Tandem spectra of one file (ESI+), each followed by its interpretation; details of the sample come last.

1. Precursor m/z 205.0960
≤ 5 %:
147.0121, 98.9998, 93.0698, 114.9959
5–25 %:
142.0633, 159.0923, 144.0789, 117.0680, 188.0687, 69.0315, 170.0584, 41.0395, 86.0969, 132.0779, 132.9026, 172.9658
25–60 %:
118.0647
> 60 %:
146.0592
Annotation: C11H13N2O2+; most likely C11H12N2O2 as [M+H]+. No structure assigned. Estimated probability 0.94.
Annotated peaks: 146.0592 C9H8NO+ (loss of C2H5NO) | 118.0647 C8H8N+ (loss of C3H5NO2) | 93.0698 C7H9+ (loss of C4H4N2O2) | 41.0395 C3H5+ (loss of C8H8N2O2)

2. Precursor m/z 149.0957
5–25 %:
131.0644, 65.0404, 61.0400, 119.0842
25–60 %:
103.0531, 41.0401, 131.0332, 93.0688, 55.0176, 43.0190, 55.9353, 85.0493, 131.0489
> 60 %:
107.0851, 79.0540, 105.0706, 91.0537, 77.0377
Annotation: The ion is C10H13O+. Estimated probability 1.00.
Annotated peaks: 107.0851 C8H11+ (loss of C2H2O) | 105.0706 C8H9+ (loss of C2H4O) | 103.0531 C8H7+ (loss of C2H6O) | 93.0688 C7H9+ (loss of C3H4O) | 91.0537 C7H7+ (loss of C3H6O) | 79.0540 C6H7+ (loss of C4H6O) | 77.0377 C6H5+ (loss of C4H8O) | 55.0176 C3H3O+ (loss of C7H10)

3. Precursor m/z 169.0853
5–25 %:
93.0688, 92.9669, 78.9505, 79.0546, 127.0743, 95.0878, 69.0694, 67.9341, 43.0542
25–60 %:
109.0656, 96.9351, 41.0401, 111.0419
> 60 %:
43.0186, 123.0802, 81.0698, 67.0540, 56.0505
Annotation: The ion is C9H13O3+. Estimated probability 1.00.
Annotated peaks: 127.0743 C7H11O2+ (loss of C2H2O) | 123.0802 C8H11O+ (loss of CH2O2) | 93.0688 C7H9+ (loss of C2H4O3) | 81.0698 C6H9+ (loss of C3H4O3) | 79.0546 C6H7+ (loss of C3H6O3) | 69.0694 C5H9+ (loss of C4H4O3) | 67.0540 C5H7+ (loss of C4H6O3) | 43.0542 C3H7+ (loss of C6H6O3) | 43.0186 C2H3O+ (loss of C7H10O2)

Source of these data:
Organism or sample type: Homo sapiens
MS platform: 6545 Q-TOF LC/MS
Dataset: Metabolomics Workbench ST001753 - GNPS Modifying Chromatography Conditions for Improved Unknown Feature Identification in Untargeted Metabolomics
